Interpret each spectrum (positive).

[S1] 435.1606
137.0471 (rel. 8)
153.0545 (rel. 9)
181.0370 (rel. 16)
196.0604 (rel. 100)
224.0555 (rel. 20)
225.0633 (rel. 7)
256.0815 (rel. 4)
C17H27N2O11+; most likely C17H23NO11 as [M+NH4]+. No structure assigned. Confidence 0.95. RT = 144 s.
Peaks: 153.0545 C8H9O3+; 181.0370 C8H7NO4+•; 196.0604 C9H10NO4+; 224.0555 C10H10NO5+
Chance of each structure for C17H23NO11 [M+NH4]+: HDM2BOA-glucoside, COc1ccc2c(c1OC)OC(OC1OC(CO)C(O)C(O)C1O)C(=O)N2OC 48%; something else 52%

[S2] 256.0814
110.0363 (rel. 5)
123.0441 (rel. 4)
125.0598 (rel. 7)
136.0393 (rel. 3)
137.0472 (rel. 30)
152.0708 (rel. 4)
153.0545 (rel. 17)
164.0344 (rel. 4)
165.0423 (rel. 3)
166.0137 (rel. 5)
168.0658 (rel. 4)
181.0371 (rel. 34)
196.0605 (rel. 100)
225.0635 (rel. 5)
The ion is C11H14NO6+. Confidence 0.98. RT = 146 s.
Peaks: 123.0441 C7H7O2+; 125.0598 C7H9O2+; 137.0472 C7H7NO2+•; 152.0708 C8H10NO2+; 153.0545 C8H9O3+; 166.0137 C7H4NO4+ (C4H10O2 lost); 168.0658 C8H10NO3+ (C3H4O3 lost); 181.0371 C8H7NO4+•; 196.0605 C9H10NO4+ (C2H4O2 lost)

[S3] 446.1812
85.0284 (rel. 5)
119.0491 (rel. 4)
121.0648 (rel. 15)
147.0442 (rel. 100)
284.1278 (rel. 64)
The ion is C23H28NO8+. Confidence 1.00. RT = 151 s.
Peaks: 85.0284 C4H5O2+; 119.0491 C8H7O+; 121.0648 C8H9O+; 147.0442 C9H7O2+; 284.1278 C17H18NO3+

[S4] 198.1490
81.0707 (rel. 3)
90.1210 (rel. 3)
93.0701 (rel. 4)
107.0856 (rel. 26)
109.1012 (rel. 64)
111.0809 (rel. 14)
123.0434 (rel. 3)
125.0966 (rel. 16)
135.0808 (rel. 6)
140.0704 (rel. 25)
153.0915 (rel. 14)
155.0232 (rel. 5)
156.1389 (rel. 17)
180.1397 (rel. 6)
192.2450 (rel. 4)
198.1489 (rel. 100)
The ion is C11H20NO2+. Confidence 0.96. RT = 153 s.
Peaks: 81.0707 C6H9+; 93.0701 C7H9+; 107.0856 C8H11+ (C3H9NO2 lost); 109.1012 C8H13+ (C3H7NO2 lost); 111.0809 C7H11O+ (C4H9NO lost); 125.0966 C8H13O+ (C3H7NO lost); 135.0808 C9H11O+ (C2H9NO lost); 140.0704 C7H10NO2+ (C4H10 lost); 153.0915 C9H13O2+ (C2H7N lost); 156.1389 C9H18NO+ (C2H2O lost); 198.1489 C11H20NO2+ precursor

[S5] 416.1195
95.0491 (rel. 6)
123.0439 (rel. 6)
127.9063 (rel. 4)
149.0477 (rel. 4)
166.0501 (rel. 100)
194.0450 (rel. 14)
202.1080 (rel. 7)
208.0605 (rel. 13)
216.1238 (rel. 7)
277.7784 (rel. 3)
C17H22NO11+; most likely C17H21NO11 as [M+H]+. No structure assigned. Confidence 0.90. RT = 170 s.
Peaks: 95.0491 C6H7O+; 123.0439 C7H7O2+; 166.0501 C8H8NO3+; 194.0450 C9H8NO4+; 202.1080 C9H16NO4+; 208.0605 C10H10NO4+; 216.1238 C10H18NO4+

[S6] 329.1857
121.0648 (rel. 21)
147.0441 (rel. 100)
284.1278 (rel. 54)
The ion is C19H25N2O3+. Confidence 0.99. RT = 175 s.
Peaks: 121.0648 C8H9O+; 147.0441 C9H7O2+; 284.1278 C17H18NO3+ (C2H7N lost)

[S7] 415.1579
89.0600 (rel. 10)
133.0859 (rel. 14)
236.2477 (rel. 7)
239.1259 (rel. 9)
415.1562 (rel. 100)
C17H28NaO10+; most likely C17H28O10 as [M+Na]+. No structure assigned. This ion alone may not settle the call. Confidence 0.92. RT = 178 s.
Peaks: 89.0600 C4H9O2+; 133.0859 C6H13O3+; 239.1259 C11H20NaO4+; 415.1562 C17H28NaO10+ precursor

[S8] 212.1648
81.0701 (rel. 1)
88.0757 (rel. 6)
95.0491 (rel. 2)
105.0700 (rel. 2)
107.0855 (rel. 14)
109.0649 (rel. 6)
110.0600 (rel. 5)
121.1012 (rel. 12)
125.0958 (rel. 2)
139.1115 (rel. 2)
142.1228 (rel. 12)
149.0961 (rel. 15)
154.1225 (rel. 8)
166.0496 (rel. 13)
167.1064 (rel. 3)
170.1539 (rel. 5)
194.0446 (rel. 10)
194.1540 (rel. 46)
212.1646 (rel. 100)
The ion is C12H22NO2+. Confidence 0.99. RT = 181 s.
Peaks: 88.0757 C4H10NO+; 107.0855 C8H11+; 109.0649 C7H9O+; 110.0600 C6H8NO+; 121.1012 C9H13+ (C3H9NO2 lost); 125.0958 C8H13O+ (C4H9NO lost); 139.1115 C9H15O+ (C3H7NO lost); 142.1228 C8H16NO+ (C4H6O lost); 149.0961 C10H13O+ (C2H9NO lost); 154.1225 C9H16NO+ (C3H6O lost); 167.1064 C10H15O2+ (C2H7N lost); 170.1539 C10H20NO+ (C2H2O lost); 194.1540 C12H20NO+ (H2O lost); 212.1646 C12H22NO2+ precursor

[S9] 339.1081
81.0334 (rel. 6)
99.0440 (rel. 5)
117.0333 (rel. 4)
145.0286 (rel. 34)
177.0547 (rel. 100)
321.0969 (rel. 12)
The ion is C16H19O8+. Confidence 1.00. RT = 181 s.
Peaks: 81.0334 C5H5O+; 99.0440 C5H7O2+; 145.0286 C9H5O2+; 177.0547 C10H9O3+; 321.0969 C16H17O7+ (H2O lost)

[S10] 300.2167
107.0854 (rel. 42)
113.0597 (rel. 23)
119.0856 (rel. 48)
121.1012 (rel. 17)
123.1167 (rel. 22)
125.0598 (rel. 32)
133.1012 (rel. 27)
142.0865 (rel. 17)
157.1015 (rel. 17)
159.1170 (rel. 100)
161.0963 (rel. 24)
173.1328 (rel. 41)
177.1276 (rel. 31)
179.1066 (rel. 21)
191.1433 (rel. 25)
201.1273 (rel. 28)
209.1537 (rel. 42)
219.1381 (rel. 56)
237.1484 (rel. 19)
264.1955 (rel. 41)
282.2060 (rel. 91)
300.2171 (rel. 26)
Tentative composition C16H30NO4+. Confidence 0.89. RT = 184 s.
Peaks: 107.0854 C8H11+; 113.0597 C6H9O2+; 119.0856 C9H11+; 121.1012 C9H13+; 123.1167 C9H15+; 125.0598 C7H9O2+; 133.1012 C10H13+; 142.0865 C7H12NO2+; 157.1015 C12H13+; 159.1170 C12H15+; 161.0963 C11H13O+; 173.1328 C13H17+; 191.1433 C13H19O+; 201.1273 C14H17O+ (C2H13NO3 lost); 209.1537 C13H21O2+ (C3H9NO2 lost); 219.1381 C14H19O2+ (C2H11NO2 lost); 237.1484 C14H21O3+ (C2H9NO lost); 264.1955 C16H26NO2+ (2 H2O lost); 282.2060 C16H28NO3+ (H2O lost); 300.2171 C16H30NO4+ precursor

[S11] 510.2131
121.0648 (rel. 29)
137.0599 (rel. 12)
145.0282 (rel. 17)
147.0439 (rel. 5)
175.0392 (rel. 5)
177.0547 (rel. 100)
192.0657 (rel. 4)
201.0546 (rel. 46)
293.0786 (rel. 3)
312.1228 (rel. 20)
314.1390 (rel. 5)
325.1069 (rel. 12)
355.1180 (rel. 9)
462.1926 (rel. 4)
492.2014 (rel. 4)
The ion is C28H32NO8+. Likely class: Lignan glycosides. Confidence 1.00. RT = 188 s.
Peaks: 121.0648 C8H9O+; 137.0599 C8H9O2+; 145.0282 C9H5O2+; 147.0439 C9H7O2+; 175.0392 C10H7O3+; 177.0547 C10H9O3+; 192.0657 C10H10NO3+; 201.0546 C12H9O3+; 312.1228 C18H18NO4+; 314.1390 C18H20NO4+; 325.1069 C19H17O5+; 355.1180 C20H19O6+; 462.1926 C27H28NO6+ (CH4O2 lost); 492.2014 C28H30NO7+ (H2O lost)

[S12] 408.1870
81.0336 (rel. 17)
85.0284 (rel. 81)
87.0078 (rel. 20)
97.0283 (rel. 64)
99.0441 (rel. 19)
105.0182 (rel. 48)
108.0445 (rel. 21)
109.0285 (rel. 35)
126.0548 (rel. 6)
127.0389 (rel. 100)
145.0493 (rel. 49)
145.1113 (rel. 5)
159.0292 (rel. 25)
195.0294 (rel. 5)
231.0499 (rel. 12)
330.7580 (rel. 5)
The ion is C17H30NO10+. Confidence 0.94. RT = 194 s.
Peaks: 81.0336 C5H5O+; 85.0284 C4H5O2+; 87.0078 C3H3O3+; 97.0283 C5H5O2+; 99.0441 C5H7O2+; 105.0182 C3H5O4+; 109.0285 C6H5O2+; 127.0389 C6H7O3+; 145.0493 C6H9O4+; 159.0292 C6H7O5+; 195.0294 C9H7O5+; 231.0499 C9H11O7+

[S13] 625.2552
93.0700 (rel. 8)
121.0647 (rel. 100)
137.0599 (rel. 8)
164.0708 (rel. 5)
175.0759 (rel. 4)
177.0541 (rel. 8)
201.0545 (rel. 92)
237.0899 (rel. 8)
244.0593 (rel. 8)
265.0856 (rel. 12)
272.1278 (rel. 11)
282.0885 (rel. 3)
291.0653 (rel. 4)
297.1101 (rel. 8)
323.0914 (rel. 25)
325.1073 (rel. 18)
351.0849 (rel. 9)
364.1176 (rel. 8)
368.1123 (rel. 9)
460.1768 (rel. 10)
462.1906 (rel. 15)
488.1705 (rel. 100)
C36H37N2O8+; most likely C36H36N2O8 as [M+H]+. No structure assigned. Confidence 0.98. RT = 212 s.
Peaks: 93.0700 C7H9+; 121.0647 C8H9O+; 137.0599 C8H9O2+; 164.0708 C9H10NO2+; 175.0759 C11H11O2+; 177.0541 C10H9O3+; 201.0545 C12H9O3+; 265.0856 C17H13O3+; 272.1278 C16H18NO3+; 291.0653 C18H11O4+; 323.0914 C19H15O5+; 325.1073 C19H17O5+; 364.1176 C21H18NO5+; 368.1123 C20H18NO6+; 460.1768 C27H26NO6+; 462.1906 C27H28NO6+; 488.1705 C28H26NO7+
Chance of each structure for C36H36N2O8 [M+H]+: Cannabisin D, COc1cc(C2c3cc(O)c(OC)cc3C=C(C(=O)NCCc3ccc(O)cc3)C2C(=O)NCCc2ccc(O)cc2)ccc1O 10%; Grossamide or its isomer, COc1cc(C2Oc3c(OC)cc(C=CC(=O)NCCc4ccc(O)cc4)cc3C2C(=O)NCCc2ccc(O)cc2)ccc1O 9%; Heliotropamide, COc1cc(C=C2C(=O)N(CCc3ccc(O)cc3)C(c3ccc(O)c(OC)c3)C2C(=O)NCCc2ccc(O)cc2)ccc1O 5%; COc1cc(C=C(C(=O)NCCc2ccc(O)cc2)C(=Cc2ccc(O)c(OC)c2)C(=O)NCCc2ccc(O)cc2)ccc1O 5%; COc1cc(C2c3cc(O)c(OC)cc3C(=CC(=O)NCCc3ccc(O)cc3)C2C(=O)NCCc2ccc(O)cc2)ccc1O 5%; something else 66%

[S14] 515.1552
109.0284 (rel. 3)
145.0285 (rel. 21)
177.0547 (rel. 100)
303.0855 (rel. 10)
Tentative composition C26H27O11+. Confidence 0.90. RT = 226 s.
Peaks: 145.0285 C9H5O2+; 177.0547 C10H9O3+; 303.0855 C16H15O6+

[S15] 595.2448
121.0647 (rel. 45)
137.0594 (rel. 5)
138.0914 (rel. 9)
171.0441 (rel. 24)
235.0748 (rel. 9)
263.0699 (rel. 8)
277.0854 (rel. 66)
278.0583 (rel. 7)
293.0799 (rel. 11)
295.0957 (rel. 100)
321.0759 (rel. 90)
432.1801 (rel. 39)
C35H35N2O7+; most likely C35H34N2O7 as [M+H]+. No structure assigned. Confidence 0.99. RT = 241 s.
Peaks: 121.0647 C8H9O+; 137.0594 C8H9O2+; 138.0914 C8H12NO+; 171.0441 C11H7O2+; 235.0748 C16H11O2+; 263.0699 C17H11O3+; 277.0854 C18H13O3+; 293.0799 C18H13O4+; 295.0957 C18H15O4+; 321.0759 C19H13O5+; 432.1801 C26H26NO5+
Chance of each structure for C35H34N2O7 [M+H]+: COc1cc(C2Oc3ccc(C=CC(=O)NCCc4ccc(O)cc4)cc3C2C(=O)NCCc2ccc(O)cc2)ccc1O 48%; something else 52%

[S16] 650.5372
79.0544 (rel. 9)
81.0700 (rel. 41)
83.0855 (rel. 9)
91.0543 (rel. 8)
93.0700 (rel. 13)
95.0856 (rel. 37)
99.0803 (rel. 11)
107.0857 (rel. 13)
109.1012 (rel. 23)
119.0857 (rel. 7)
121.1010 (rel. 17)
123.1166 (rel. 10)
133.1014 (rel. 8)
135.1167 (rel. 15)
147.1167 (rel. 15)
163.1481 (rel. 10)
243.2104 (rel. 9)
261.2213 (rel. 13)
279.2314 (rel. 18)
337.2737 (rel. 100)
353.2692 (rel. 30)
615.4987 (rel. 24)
C39H72NO6+; most likely C39H68O6 as [M+NH4]+. No structure assigned. Confidence 0.98. RT = 395 s.
Peaks: 79.0544 C6H7+; 81.0700 C6H9+; 83.0855 C6H11+; 91.0543 C7H7+; 93.0700 C7H9+; 95.0856 C7H11+; 99.0803 C6H11O+; 107.0857 C8H11+; 109.1012 C8H13+; 119.0857 C9H11+; 121.1010 C9H13+; 123.1166 C9H15+; 133.1014 C10H13+; 135.1167 C10H15+; 147.1167 C11H15+; 163.1481 C12H19+; 243.2104 C18H27+; 261.2213 C18H29O+; 279.2314 C18H31O2+; 337.2737 C21H37O3+; 353.2692 C21H37O4+; 615.4987 C39H67O5+ (H2O + NH3 lost)

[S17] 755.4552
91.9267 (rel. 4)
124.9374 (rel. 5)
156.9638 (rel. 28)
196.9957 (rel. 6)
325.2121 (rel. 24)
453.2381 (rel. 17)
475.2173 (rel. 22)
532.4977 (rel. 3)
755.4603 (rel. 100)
No confident match or formula. RT = 403 s

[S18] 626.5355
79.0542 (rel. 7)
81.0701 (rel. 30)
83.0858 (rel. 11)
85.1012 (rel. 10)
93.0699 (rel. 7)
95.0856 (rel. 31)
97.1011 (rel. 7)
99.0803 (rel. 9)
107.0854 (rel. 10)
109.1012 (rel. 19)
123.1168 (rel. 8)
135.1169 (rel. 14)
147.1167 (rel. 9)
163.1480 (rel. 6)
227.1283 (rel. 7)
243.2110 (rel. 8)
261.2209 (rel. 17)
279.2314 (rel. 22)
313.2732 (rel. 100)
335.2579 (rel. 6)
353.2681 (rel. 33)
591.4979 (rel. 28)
Tentative composition C37H72NO6+. RT = 421 s.
Peaks: 79.0542 C6H7+; 81.0701 C6H9+; 83.0858 C6H11+; 85.1012 C6H13+; 93.0699 C7H9+; 95.0856 C7H11+; 97.1011 C7H13+; 99.0803 C6H11O+; 107.0854 C8H11+; 109.1012 C8H13+; 123.1168 C9H15+; 135.1169 C10H15+; 147.1167 C11H15+; 163.1480 C12H19+; 227.1283 C12H19O4+; 243.2110 C18H27+; 261.2209 C18H29O+; 279.2314 C18H31O2+; 313.2732 C19H37O3+; 335.2579 C21H35O3+; 353.2681 C21H37O4+; 591.4979 C37H67O5+ (H2O + NH3 lost)

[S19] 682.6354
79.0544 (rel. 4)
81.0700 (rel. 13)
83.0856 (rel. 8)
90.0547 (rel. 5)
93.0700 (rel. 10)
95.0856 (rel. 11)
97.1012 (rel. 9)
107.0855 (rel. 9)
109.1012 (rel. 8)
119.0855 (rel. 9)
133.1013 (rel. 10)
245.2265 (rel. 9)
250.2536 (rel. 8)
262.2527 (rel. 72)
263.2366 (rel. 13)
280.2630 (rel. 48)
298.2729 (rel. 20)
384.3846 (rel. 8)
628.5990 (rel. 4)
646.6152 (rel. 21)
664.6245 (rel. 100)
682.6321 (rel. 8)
C42H84NO5+; most likely C42H83NO5 as [M+H]+. No structure assigned. Confidence 0.98. RT = 435 s.
Peaks: 79.0544 C6H7+; 81.0700 C6H9+; 83.0856 C6H11+; 90.0547 C3H8NO2+; 93.0700 C7H9+; 95.0856 C7H11+; 97.1012 C7H13+; 107.0855 C8H11+; 109.1012 C8H13+; 119.0855 C9H11+; 133.1013 C10H13+; 245.2265 C18H29+; 250.2536 C17H32N+; 262.2527 C18H32N+; 263.2366 C18H31O+; 280.2630 C18H34NO+; 384.3846 C24H50NO2+; 646.6152 C42H80NO3+ (2 H2O lost); 664.6245 C42H82NO4+ (H2O lost); 682.6321 C42H84NO5+ precursor

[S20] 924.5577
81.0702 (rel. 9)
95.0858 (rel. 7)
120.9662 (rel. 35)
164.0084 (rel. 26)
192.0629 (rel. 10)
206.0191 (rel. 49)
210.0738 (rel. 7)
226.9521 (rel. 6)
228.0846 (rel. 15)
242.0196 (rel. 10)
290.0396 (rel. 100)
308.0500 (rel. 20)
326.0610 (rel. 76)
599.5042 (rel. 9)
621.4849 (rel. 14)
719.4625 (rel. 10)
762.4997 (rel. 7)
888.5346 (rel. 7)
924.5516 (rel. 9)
C47H84NNaO13P+; most likely C47H84NO13P as [M+Na]+. No structure assigned. Confidence 0.95. RT = 462 s.
Peaks: 81.0702 C6H9+; 95.0858 C7H11+; 164.0084 C2H8NNaO4P+; 192.0629 C8H11NNaO3+; 206.0191 C4H10NNaO5P+; 210.0738 C8H13NNaO4+; 228.0846 C8H15NNaO5+; 242.0196 C7H10NNaO5P+; 290.0396 C8H14NNaO7P+; 599.5042 C39H67O4+; 924.5516 C47H84NNaO13P+ precursor
Chance of each structure for C47H84NO13P [M+Na]+: CCCCCC=CCC=CCC=CCC=CCCCC(=O)OC(COC(=O)CCCCCCCCCCCCCCC)COP(=O)(O)OCCNCC1(O)OCC(O)C(O)C1O 9%; CCCCCC=CCC=CCCCCCCCC(=O)OCC(COP(=O)(O)OCCNCC1(O)OCC(O)C(O)C1O)OC(=O)CCCCCCCC=CCC=CCCCCC (in silico) 5%; something else 86%

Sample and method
Organism or sample type: Zea mays, Bacillus subtilis
Acquired on: Q-Exactive
Preparation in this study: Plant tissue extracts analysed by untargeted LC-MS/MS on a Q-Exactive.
Run details: material: root; time: time point T3
Data set: Corn Time Laps II
